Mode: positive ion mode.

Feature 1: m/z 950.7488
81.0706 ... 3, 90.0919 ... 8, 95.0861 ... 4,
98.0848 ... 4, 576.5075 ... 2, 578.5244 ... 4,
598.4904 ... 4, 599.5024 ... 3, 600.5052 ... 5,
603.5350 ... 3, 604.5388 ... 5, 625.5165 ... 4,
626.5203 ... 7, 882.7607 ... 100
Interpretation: No confident match or formula. RT 22.0 min. Energy setting: 27.5.

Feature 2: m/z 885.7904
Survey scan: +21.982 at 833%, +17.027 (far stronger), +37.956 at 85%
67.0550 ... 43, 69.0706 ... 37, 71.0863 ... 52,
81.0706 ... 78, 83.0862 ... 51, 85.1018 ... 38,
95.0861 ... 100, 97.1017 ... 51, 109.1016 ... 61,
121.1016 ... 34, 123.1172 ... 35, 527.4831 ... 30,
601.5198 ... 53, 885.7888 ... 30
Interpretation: Assigned ions: 109.1016 C8H13+, 97.1017 C7H13+, 95.0861 C7H11+, 83.0862 C6H11+, 81.0706 C6H9+, 67.0550 C5H7+. [M+H]+ of C57H104O6. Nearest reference: TG 54:3; the fit is partial. Compound class: triacylglycerol. RT 21.8 min. Energy setting: 27.5.

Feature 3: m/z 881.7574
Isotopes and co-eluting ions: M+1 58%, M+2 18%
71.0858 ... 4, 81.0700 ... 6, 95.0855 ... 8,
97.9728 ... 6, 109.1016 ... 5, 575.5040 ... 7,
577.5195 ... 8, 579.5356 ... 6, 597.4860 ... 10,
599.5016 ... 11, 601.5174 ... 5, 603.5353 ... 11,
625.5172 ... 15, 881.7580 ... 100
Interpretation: Fragments: 625.5172 C39H70NaO4+, 601.5174 C37H70NaO4+, 599.5016 C37H68NaO4+, 597.4860 C37H66NaO4+, 95.0855 C7H11+, 81.0700 C6H9+. Likely formula C55H102O6 ([M+Na]+, ion C55H102NaO6+). Likely class: Glycerolipids. Confidence 0.95. RT 22.0 min. Energy setting: 27.5.

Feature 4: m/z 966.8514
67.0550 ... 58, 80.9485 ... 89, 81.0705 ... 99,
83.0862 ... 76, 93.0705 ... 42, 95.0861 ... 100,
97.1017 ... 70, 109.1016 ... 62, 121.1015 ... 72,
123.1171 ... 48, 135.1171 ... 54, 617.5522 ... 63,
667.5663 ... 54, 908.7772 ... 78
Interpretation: Main product ions: 908.7772 C58H102NO6+, 95.0861 C7H11+, 83.0862 C6H11+, 81.0705 C6H9+. The ion is C62H112NO6+. Likely class: Glycerolipids. Confidence 0.94. RT 21.4 min. Energy setting: 27.5.

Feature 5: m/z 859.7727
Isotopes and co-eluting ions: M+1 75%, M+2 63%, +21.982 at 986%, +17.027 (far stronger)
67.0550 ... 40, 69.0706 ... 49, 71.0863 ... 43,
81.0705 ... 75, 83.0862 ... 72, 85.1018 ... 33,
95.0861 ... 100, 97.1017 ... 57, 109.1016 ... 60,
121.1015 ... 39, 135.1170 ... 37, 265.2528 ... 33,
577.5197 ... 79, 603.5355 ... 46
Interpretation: Fragment formulas: 577.5197 C37H69O4+, 95.0861 C7H11+. Likely formula C55H102O6 ([M+H]+, ion C55H103O6+). Likely class: Glycerolipids. Confidence 0.99. RT 21.6 min. Energy setting: 27.5.

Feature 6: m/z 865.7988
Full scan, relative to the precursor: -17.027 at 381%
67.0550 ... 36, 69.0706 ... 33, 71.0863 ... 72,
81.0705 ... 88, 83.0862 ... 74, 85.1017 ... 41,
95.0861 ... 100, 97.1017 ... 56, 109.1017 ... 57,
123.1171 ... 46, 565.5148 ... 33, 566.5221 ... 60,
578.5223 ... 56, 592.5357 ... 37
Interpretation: The ion is C53H105N2O6+. Another ion of the same compound would help confirm this. Confidence 0.98. RT 21.6 min. Energy setting: 27.5.

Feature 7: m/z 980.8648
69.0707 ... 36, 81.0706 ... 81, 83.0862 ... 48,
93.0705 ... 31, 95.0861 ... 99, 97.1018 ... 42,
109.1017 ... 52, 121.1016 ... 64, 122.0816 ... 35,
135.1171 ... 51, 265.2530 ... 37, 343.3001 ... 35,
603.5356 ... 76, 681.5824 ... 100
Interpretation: Main product ions: 681.5824 C45H77O4+, 603.5356 C39H71O4+, 109.1017 C8H13+, 95.0861 C7H11+, 83.0862 C6H11+, 81.0706 C6H9+. The ion is C63H114NO6+. Likely class: Glycerolipids. Confidence 1.00. RT 21.7 min. Energy setting: 27.5.

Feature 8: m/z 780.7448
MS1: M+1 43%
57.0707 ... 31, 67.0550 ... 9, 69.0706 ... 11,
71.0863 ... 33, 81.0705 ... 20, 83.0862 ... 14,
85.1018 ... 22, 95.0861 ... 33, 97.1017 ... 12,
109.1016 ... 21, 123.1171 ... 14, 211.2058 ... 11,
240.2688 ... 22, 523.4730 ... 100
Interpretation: Assigned ions: 523.4730 C33H63O4+, 95.0861 C7H11+. The ion is C49H98NO5+. Likely class: Glycerolipids. Confidence 0.94. RT 22.1 min. Energy setting: 27.5.

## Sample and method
Sample origin: Homo sapiens
Instrument: Thermo Q Exactive Orbitrap
Sample: clinical group: healthy; extract: hexane phase (neutral lipids); material: adipose tissue; chromatography: Reversed phase; Thermo Accucore C18 (150 x 2.1mm,2.6um); sample source: Abdominal WAT; extraction phase: HEX
Title: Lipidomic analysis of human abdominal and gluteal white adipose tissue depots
